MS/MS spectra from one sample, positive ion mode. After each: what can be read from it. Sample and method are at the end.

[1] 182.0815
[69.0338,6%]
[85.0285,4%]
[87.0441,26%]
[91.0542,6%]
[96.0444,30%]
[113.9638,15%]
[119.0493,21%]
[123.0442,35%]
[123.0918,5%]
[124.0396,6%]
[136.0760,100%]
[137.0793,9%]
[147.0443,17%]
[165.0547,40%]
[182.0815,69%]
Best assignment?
[M+H]+ of C9H11NO3. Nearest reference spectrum Tyrosine, NC(Cc1ccc(O)cc1)C(=O)O; the fit is partial, so an isomer is as likely. Compound class: Carboxylic acids and derivatives. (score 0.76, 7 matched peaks). Elutes at 17 s.
Fragment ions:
- 182.0815 precursor
- 165.0547 C9H9O3+ (loss of NH3)
- 147.0443 C9H7O2+ (loss of H2O + NH3)
- 136.0760 C8H10NO+ (loss of CH2O2)
- 123.0442 C7H7O2+ (loss of C2H5NO)
- 119.0493 C8H7O+ (loss of CH5NO2)
- 91.0542 C7H7+ (loss of C2H5NO3)

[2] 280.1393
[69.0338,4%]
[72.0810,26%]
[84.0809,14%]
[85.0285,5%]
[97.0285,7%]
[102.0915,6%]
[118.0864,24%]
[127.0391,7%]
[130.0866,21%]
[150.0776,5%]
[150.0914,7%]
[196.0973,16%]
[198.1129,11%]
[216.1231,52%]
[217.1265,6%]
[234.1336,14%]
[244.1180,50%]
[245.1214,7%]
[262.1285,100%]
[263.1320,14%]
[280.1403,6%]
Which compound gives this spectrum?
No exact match. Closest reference: a known compound, CC(C)(C)C(N)C(=O)OCC(=O)C(O)C(O)C(O)CO ([M+H]+ 294.1547), shifted by -14.0157 (-CH2). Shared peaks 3, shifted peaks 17. That gives C11H21NO7 ([M+H]+). Treat the relationship as a lead only. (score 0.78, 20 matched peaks). Elutes at 18 s.
Fragment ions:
- 280.1403 precursor
- 262.1285 C11H20NO6+ (loss of H2O)
- 244.1180 C11H18NO5+ (loss of 2 H2O)
- 234.1336 C10H20NO5+ (loss of CH2O2)
- 216.1231 C10H18NO4+ (loss of CH2O2 + H2O)
- 198.1129 C10H16NO3+ (loss of CH6O4)
- 196.0973 C10H14NO3+ (loss of CH8O4)
- 150.0914 C9H12NO+
- 130.0866 C6H12NO2+
- 118.0864 C5H12NO2+
- 102.0915 C5H12NO+
- 97.0285 C5H5O2+
- 85.0285 C4H5O2+
- 84.0809 C5H10N+
- 72.0810 C4H10N+

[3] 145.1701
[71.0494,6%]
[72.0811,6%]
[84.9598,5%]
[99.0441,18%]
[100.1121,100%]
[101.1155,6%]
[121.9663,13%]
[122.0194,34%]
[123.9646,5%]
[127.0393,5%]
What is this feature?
Likely formula C8H20N2 ([M+H]+, ion C8H21N2+). Class: Organonitrogen compounds. Elutes at 3 s.
Fragment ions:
- 100.1121 C6H14N+ (loss of C2H7N)
- 72.0811 C4H10N+ (loss of C4H11N)

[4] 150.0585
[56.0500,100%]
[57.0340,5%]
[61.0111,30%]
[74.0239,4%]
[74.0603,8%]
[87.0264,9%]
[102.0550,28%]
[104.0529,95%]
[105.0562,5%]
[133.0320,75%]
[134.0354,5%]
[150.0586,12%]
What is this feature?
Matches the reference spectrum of Methionine. Formula C5H11NO2S, ion [M+H]+, structure CSCCC(N)C(=O)O. (Organic acids and derivatives > Carboxylic acids and derivatives). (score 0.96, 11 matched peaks). Elutes at 20 s.
Fragment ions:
- 150.0586 precursor
- 133.0320 C5H9O2S+ (loss of NH3)
- 104.0529 C4H10NS+ (loss of CH2O2)
- 102.0550 C4H8NO2+ (loss of CH4S)
- 87.0264 C4H7S+ (loss of CH5NO2)
- 74.0603 C3H8NO+ (loss of C2H4OS)
- 74.0239 C2H4NO2+ (loss of C3H8S)
- 61.0111 C2H5S+ (loss of C3H7NO2)
- 56.0500 C3H6N+ (loss of C2H6O2S)

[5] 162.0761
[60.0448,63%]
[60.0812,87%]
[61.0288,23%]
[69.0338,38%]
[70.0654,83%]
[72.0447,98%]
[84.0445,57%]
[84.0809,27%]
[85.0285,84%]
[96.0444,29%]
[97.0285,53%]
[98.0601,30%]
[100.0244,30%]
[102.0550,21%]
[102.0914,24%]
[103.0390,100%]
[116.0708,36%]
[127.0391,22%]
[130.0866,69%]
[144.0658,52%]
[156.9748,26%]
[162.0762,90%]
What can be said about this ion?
The ion is C6H12NO4+. Elutes at 13 s.
Ranked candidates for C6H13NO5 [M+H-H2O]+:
- 2-amino-6-(hydroxymethyl)oxane-3,4,5-triol, NC1OC(CO)C(O)C(O)C1O, p=0.08
- 3-amino-3-deoxy-glucopyranose, NC1C(O)C(O)OC(CO)C1O, p=0.05
- not listed, p=0.87
Fragment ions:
- 162.0762 precursor
- 144.0658 C6H10NO3+ (loss of H2O)
- 127.0391 C6H7O3+ (loss of H2O + NH3)
- 116.0708 C5H10NO2+ (loss of CH2O2)
- 103.0390 C4H7O3+ (loss of C2H5NO)
- 102.0550 C4H8NO2+ (loss of C2H4O2)
- 98.0601 C5H8NO+ (loss of CH2O2 + H2O)
- 97.0285 C5H5O2+ (loss of CH7NO2)
- 96.0444 C5H6NO+ (loss of CH6O3)
- 85.0285 C4H5O2+ (loss of C2H7NO2)
- 84.0809 C5H10N+ (loss of CH2O4)
- 84.0445 C4H6NO+ (loss of C2H6O3)
- 72.0447 C3H6NO+ (loss of C3H6O3)
- 70.0654 C4H8N+ (loss of C2H4O4)
- 69.0338 C4H5O+ (loss of C2H7NO3)
- 61.0288 C2H5O2+
- 60.0812 C3H10N+
- 60.0448 C2H6NO+

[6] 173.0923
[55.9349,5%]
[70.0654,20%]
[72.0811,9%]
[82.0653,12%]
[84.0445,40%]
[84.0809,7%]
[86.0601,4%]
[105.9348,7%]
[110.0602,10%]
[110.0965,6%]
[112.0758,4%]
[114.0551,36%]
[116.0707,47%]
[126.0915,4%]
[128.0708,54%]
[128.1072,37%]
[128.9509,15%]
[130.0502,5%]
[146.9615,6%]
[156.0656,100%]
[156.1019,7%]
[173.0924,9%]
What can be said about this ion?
Likely formula C7H12N2O3 ([M+H]+, ion C7H13N2O3+). Elutes at 19 s.
Ranked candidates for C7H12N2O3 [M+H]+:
- Glycyl-L-proline, NCC(=O)N1CCCC1C(=O)O, p=0.11
- not listed, p=0.89
Fragment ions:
- 173.0924 precursor
- 156.0656 C7H10NO3+ (loss of NH3)
- 130.0502 C5H8NO3+ (loss of C2H5N)
- 128.0708 C6H10NO2+ (loss of CH3NO)
- 116.0707 C5H10NO2+ (loss of C2H3NO)
- 114.0551 C5H8NO2+ (loss of C2H5NO)
- 112.0758 C6H10NO+ (loss of CH3NO2)
- 110.0602 C6H8NO+ (loss of CH5NO2)
- 86.0601 C4H8NO+ (loss of C3H5NO2)
- 84.0809 C5H10N+ (loss of C2H3NO3)
- 84.0445 C4H6NO+ (loss of C3H7NO2)
- 82.0653 C5H8N+ (loss of C2H5NO3)
- 72.0811 C4H10N+
- 70.0654 C4H8N+

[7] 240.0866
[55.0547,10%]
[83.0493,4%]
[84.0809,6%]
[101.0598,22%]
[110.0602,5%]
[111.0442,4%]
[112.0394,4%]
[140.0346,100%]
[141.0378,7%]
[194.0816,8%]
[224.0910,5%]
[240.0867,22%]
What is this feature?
Likely formula C11H13NO5 ([M+H]+, ion C11H14NO5+). Class: Pyridines and derivatives. Elutes at 22 s.
Fragment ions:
- 240.0867 precursor
- 194.0816 C10H12NO3+ (loss of CH2O2)
- 140.0346 C6H6NO3+
- 112.0394 C5H6NO2+
- 111.0442 C6H7O2+
- 110.0602 C6H8NO+
- 101.0598 C5H9O2+
- 84.0809 C5H10N+
- 83.0493 C5H7O+
- 55.0547 C4H7+

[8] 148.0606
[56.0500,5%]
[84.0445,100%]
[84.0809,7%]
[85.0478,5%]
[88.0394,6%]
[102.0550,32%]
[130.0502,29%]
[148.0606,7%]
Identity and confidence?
Neutral formula C5H9NO4 ([M+H]+); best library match glutamic acid, SMILES NC(CCC(=O)O)C(=O)O. (Organic acids and derivatives > Carboxylic acids and derivatives). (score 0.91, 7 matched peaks). Elutes at 24 s.
Fragment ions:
- 148.0606 precursor
- 130.0502 C5H8NO3+ (loss of H2O)
- 102.0550 C4H8NO2+ (loss of CH2O2)
- 84.0445 C4H6NO+ (loss of CH2O2 + H2O)
- 56.0500 C3H6N+ (loss of C2H4O4)

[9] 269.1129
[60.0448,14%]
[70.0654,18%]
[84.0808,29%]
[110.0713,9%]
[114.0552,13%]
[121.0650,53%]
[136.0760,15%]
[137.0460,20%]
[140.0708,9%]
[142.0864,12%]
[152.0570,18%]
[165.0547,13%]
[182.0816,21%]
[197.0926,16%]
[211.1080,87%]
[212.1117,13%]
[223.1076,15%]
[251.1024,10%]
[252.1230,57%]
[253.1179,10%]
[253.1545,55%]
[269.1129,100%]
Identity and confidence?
The ion is C12H17N2O5+. Elutes at 25 s.
Fragment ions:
- 269.1129 precursor
- 251.1024 C12H15N2O4+ (loss of H2O)
- 223.1076 C11H15N2O3+ (loss of CH2O2)
- 211.1080 C10H15N2O3+ (loss of C2H2O2)
- 197.0926 C9H13N2O3+ (loss of C3H4O2)
- 182.0816 C9H12NO3+ (loss of C3H5NO2)
- 165.0547 C9H9O3+
- 142.0864 C7H12NO2+
- 140.0708 C7H10NO2+
- 136.0760 C8H10NO+
- 121.0650 C8H9O+
- 114.0552 C5H8NO2+
- 84.0808 C5H10N+
- 70.0654 C4H8N+
- 60.0448 C2H6NO+

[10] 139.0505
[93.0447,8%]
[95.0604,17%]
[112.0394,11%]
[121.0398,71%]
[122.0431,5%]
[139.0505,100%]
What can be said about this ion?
Neutral formula C6H6N2O2 ([M+H]+); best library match Urocanic acid, SMILES O=C(O)C=Cc1c[nH]cn1. (Azoles). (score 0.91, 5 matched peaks). Elutes at 19 s.
Fragment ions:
- 139.0505 precursor
- 121.0398 C6H5N2O+ (loss of H2O)
- 95.0604 C5H7N2+ (loss of CO2)
- 93.0447 C5H5N2+ (loss of CH2O2)

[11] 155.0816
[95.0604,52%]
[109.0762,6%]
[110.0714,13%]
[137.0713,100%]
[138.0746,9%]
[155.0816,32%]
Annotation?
The ion is C7H11N2O2+. Elutes at 16 s.
Fragment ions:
- 155.0816 precursor
- 137.0713 C7H9N2O+ (loss of H2O)
- 109.0762 C6H9N2+ (loss of CH2O2)
- 95.0604 C5H7N2+ (loss of C2H4O2)

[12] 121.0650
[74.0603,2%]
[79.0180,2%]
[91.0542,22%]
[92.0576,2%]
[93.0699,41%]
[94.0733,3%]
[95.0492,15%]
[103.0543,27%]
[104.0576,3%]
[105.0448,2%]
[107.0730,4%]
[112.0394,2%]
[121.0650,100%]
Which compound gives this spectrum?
The ion is C8H9O+. Elutes at 22 s.
Fragment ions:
- 121.0650 precursor
- 103.0543 C8H7+ (loss of H2O)
- 95.0492 C6H7O+ (loss of C2H2)
- 93.0699 C7H9+ (loss of CO)
- 91.0542 C7H7+ (loss of CH2O)
- 79.0180 C5H3O+ (loss of C3H6)

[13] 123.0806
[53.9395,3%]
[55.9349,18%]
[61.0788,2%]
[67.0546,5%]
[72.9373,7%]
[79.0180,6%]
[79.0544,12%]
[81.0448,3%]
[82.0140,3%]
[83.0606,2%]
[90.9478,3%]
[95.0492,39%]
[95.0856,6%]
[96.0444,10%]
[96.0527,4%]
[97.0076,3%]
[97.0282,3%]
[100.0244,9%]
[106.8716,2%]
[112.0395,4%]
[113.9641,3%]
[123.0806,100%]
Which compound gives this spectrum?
Likely formula C8H10O ([M+H]+, ion C8H11O+). Elutes at 3 s.
Ranked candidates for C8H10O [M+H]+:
- 4-Ethylphenol, CCc1ccc(O)cc1, p=0.12
- 2-Ethylphenol, CCc1ccccc1O, p=0.07
- 3-Ethylphenol, CCc1cccc(O)c1, p=0.06
- 2-Phenylethanol, OCCc1ccccc1, p=0.03
- 1-Phenylethanol, CC(O)c1ccccc1, p=0.03
- not listed, p=0.69
Fragment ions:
- 123.0806 precursor
- 95.0856 C7H11+ (loss of CO)
- 95.0492 C6H7O+ (loss of C2H4)
- 79.0544 C6H7+ (loss of C2H4O)
- 79.0180 C5H3O+ (loss of C3H8)
- 67.0546 C5H7+ (loss of C3H4O)

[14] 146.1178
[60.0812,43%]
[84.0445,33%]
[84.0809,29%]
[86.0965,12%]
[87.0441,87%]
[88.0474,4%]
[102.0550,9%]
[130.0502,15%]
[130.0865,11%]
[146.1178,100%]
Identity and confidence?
The ion is C7H16NO2+. Elutes at 15 s.
Fragment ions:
- 146.1178 precursor
- 130.0865 C6H12NO2+ (loss of CH4)
- 102.0550 C4H8NO2+ (loss of C3H8)
- 87.0441 C4H7O2+ (loss of C3H9N)
- 86.0965 C5H12N+ (loss of C2H4O2)
- 84.0809 C5H10N+ (loss of C2H6O2)
- 84.0445 C4H6NO+ (loss of C3H10O)
- 60.0812 C3H10N+ (loss of C4H6O2)

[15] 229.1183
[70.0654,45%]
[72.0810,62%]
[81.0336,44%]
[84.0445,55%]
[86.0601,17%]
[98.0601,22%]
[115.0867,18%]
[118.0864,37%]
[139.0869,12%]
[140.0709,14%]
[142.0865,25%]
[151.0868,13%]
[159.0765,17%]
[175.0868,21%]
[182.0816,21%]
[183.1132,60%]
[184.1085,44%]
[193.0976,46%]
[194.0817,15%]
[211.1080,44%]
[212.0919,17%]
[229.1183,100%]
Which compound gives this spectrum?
The ion is C10H17N2O4+. Class: Carboxylic acids and derivatives. Elutes at 22 s.
Fragment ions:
- 229.1183 precursor
- 212.0919 C10H14NO4+ (loss of NH3)
- 211.1080 C10H15N2O3+ (loss of H2O)
- 194.0817 C10H12NO3+ (loss of H2O + NH3)
- 193.0976 C10H13N2O2+ (loss of 2 H2O)
- 183.1132 C9H15N2O2+ (loss of CH2O2)
- 182.0816 C9H12NO3+ (loss of CH5NO)
- 175.0868 C10H11N2O+ (loss of 3 H2O)
- 159.0765 C6H11N2O3+ (loss of C4H6O)
- 151.0868 C8H11N2O+ (loss of C2H6O3)
- 142.0865 C7H12NO2+ (loss of C3H5NO2)
- 140.0709 C7H10NO2+ (loss of C3H7NO2)
- 139.0869 C7H11N2O+ (loss of C3H6O3)
- 118.0864 C5H12NO2+
- 115.0867 C5H11N2O+
- 98.0601 C5H8NO+
- 86.0601 C4H8NO+
- 84.0445 C4H6NO+
- 81.0336 C5H5O+
- 72.0810 C4H10N+
- 70.0654 C4H8N+

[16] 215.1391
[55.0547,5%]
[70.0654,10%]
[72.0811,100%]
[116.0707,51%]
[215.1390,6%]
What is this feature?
C10H18N2O3, seen as [M+H]+. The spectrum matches Valylproline, CC(C)C(N)C(=O)N1CCCC1C(=O)O (MSI level 2). (Organic acids and derivatives > Carboxylic acids and derivatives). Elutes at 25 s.
Fragment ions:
- 215.1390 precursor
- 116.0707 C5H10NO2+ (piece *N1CCCC1C(=O)O)
- 72.0811 C4H10N+ valine immonium
- 70.0654 C4H8N+ pyrrolinium (proline/pyrrolidine immonium)
- 55.0547 C4H7+

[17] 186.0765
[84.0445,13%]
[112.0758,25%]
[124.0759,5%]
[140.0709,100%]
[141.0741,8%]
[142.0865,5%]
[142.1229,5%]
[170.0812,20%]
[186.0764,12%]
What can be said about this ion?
The ion is C8H12NO4+. Elutes at 25 s.
Ranked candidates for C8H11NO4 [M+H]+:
- 1-(2-oxopropanoyl)pyrrolidine-2-carboxylic acid, CC(=O)C(=O)N1CCCC1C(=O)O, p=0.23
- not listed, p=0.77
Fragment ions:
- 186.0764 precursor
- 142.0865 C7H12NO2+ (loss of CO2)
- 140.0709 C7H10NO2+ (loss of CH2O2)
- 124.0759 C7H10NO+ (loss of CH2O3)
- 112.0758 C6H10NO+ (loss of C2H2O3)
- 84.0445 C4H6NO+

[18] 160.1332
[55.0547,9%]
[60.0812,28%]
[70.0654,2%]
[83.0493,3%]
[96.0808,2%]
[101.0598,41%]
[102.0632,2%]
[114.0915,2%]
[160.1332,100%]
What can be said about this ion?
The ion is C8H18NO2+. Elutes at 17 s.
Fragment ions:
- 160.1332 precursor
- 114.0915 C6H12NO+ (loss of C2H6O)
- 101.0598 C5H9O2+ (loss of C3H9N)
- 96.0808 C6H10N+ (loss of C2H8O2)
- 83.0493 C5H7O+ (loss of C3H11NO)
- 70.0654 C4H8N+ (loss of C4H10O2)
- 60.0812 C3H10N+
- 55.0547 C4H7+

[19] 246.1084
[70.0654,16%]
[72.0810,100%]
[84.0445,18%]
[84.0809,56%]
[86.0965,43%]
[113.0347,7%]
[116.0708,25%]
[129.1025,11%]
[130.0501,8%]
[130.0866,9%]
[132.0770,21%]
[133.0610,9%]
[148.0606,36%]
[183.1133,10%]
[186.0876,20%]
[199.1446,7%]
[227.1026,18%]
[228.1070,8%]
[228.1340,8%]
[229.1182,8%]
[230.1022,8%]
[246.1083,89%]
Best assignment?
The ion is C9H16N3O5+. Elutes at 19 s.
Fragment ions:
- 246.1083 precursor
- 186.0876 C7H12N3O3+ (loss of C2H4O2)
- 148.0606 C5H10NO4+ (loss of C4H6N2O)
- 133.0610 C4H9N2O3+
- 132.0770 C4H10N3O2+
- 130.0866 C6H12NO2+
- 130.0501 C5H8NO3+
- 129.1025 C6H13N2O+
- 116.0708 C5H10NO2+
- 113.0347 C4H5N2O2+
- 86.0965 C5H12N+
- 84.0809 C5H10N+
- 84.0445 C4H6NO+
- 72.0810 C4H10N+
- 70.0654 C4H8N+

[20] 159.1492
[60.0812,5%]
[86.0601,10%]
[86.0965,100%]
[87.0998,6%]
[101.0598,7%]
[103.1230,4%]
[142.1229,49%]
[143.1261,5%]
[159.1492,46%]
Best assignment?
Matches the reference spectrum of C3:0 Cadaverine. Formula C8H18N2O, ion [M+H]+, structure CCC(=O)NCCCCCN. Elutes at 20 s.
Fragment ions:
- 159.1492 precursor
- 142.1229 C8H16NO+ (loss of NH3)
- 103.1230 C5H15N2+ (piece *NCCCCCN)
- 86.0965 C5H12N+ (piece *CCCCCN)
- 86.0601 C4H8NO+ (piece *CNC(=O)CC)
- 60.0812 C3H10N+ (loss of C5H9NO)

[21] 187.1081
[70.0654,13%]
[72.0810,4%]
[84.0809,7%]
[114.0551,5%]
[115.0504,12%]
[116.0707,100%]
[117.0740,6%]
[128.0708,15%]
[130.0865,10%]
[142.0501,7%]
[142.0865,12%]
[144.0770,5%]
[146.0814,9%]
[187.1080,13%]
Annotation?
Likely formula C8H14N2O3 ([M+H]+, ion C8H15N2O3+). Class: Carboxylic acids and derivatives. Elutes at 19 s.
Ranked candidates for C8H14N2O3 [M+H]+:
- Alanyl-proline, CC(N)C(=O)N1CCCC1C(=O)O, p=0.47
- 1-[2-(methylamino)acetyl]pyrrolidine-2-carboxylic acid, CNCC(=O)N1CCCC1C(=O)O, p=0.04
- not listed, p=0.49
Fragment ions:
- 187.1080 precursor
- 146.0814 C6H12NO3+ (loss of C2H3N)
- 142.0865 C7H12NO2+ (loss of CH3NO)
- 142.0501 C6H8NO3+ (loss of C2H7N)
- 130.0865 C6H12NO2+ (loss of C2H3NO)
- 128.0708 C6H10NO2+ (loss of C2H5NO)
- 116.0707 C5H10NO2+ (loss of C3H5NO)
- 115.0504 C4H7N2O2+ (loss of C4H8O)
- 114.0551 C5H8NO2+ (loss of C3H7NO)
- 84.0809 C5H10N+
- 72.0810 C4H10N+
- 70.0654 C4H8N+

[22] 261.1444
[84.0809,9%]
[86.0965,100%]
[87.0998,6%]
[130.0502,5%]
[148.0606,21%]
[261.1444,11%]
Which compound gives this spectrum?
Putatively Leu-Glu (C11H20N2O5, [M+H]+): CC(C)CC(N)C(=O)NC(CCC(=O)O)C(=O)O Regioisomers cannot be ruled out by MS2. Compound class: Carboxylic acids and derivatives. Elutes at 23 s.
Fragment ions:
- 261.1444 precursor
- 148.0606 C5H10NO4+
- 130.0502 C5H8NO3+
- 86.0965 C5H12N+
- 84.0809 C5H10N+

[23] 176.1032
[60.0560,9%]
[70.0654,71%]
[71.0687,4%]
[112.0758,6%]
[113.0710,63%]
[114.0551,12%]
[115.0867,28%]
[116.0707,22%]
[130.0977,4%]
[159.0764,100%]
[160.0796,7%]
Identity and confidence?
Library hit: Citrulline; C6H13N3O3; [M+H]+; C(CCC(N)C(=O)O)NC(N)=O. Class: Organic acids and derivatives / Carboxylic acids and derivatives. Elutes at 16 s.
Fragment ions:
- 159.0764 C6H11N2O3+ (loss of NH3)
- 130.0977 C5H12N3O+ (loss of CH2O2)
- 116.0707 C5H10NO2+ (piece *CCCC(N)C(=O)O)
- 115.0867 C5H11N2O+ (loss of CH3NO2)
- 114.0551 C5H8NO2+ (loss of CH6N2O)
- 113.0710 C5H9N2O+ (loss of CH5NO2)
- 70.0654 C4H8N+

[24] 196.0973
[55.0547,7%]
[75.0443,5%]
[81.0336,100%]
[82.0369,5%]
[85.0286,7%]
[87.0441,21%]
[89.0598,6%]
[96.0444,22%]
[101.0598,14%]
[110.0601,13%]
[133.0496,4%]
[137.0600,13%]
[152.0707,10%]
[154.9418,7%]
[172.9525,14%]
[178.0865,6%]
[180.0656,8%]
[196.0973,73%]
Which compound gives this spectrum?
The ion is C10H14NO3+. Elutes at 24 s.
Ranked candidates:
- 1-(furan-2-ylmethyl)pyrrolidine-2-carboxylic acid, O=C(O)C1CCCN1Cc1ccco1 as [M+H]+, p=0.25
- Difurfuryl ether, c1coc(COCc2ccco2)c1 as [M+NH4]+, p=0.07
- not listed, p=0.68
Fragment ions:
- 196.0973 precursor
- 180.0656 C9H10NO3+ (loss of CH4)
- 178.0865 C10H12NO2+ (loss of H2O)
- 152.0707 C8H10NO2+ (loss of C2H4O)
- 137.0600 C8H9O2+ (loss of C2H5NO)
- 110.0601 C6H8NO+ (loss of C4H6O2)
- 101.0598 C5H9O2+ (loss of C5H5NO)
- 96.0444 C5H6NO+
- 89.0598 C4H9O2+
- 87.0441 C4H7O2+
- 85.0286 C4H5O2+
- 81.0336 C5H5O+
- 75.0443 C3H7O2+
- 55.0547 C4H7+

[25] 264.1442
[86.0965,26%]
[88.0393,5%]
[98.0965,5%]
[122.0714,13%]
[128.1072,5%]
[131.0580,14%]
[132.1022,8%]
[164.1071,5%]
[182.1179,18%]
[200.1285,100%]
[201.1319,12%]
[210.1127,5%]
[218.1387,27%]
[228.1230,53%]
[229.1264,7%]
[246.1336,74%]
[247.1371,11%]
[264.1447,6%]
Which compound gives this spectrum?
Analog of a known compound (CC(C)CC(NC(C=O)C(O)C(O)C(O)CO)C(=O)O); mass difference -30.0106, -CH2O. 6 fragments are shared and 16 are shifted. So [M+H]+ of C11H21NO6. The formula is firmer than the structure. Elutes at 23 s.
Fragment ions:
- 264.1447 precursor
- 246.1336 C11H20NO5+ (loss of H2O)
- 228.1230 C11H18NO4+ (loss of 2 H2O)
- 218.1387 C10H20NO4+ (loss of CH2O2)
- 210.1127 C11H16NO3+ (loss of 3 H2O)
- 200.1285 C10H18NO3+ (loss of CH2O2 + H2O)
- 182.1179 C10H16NO2+ (loss of CH6O4)
- 164.1071 C10H14NO+
- 132.1022 C6H14NO2+
- 128.1072 C7H14NO+
- 98.0965 C6H12N+
- 88.0393 C3H6NO2+
- 86.0965 C5H12N+
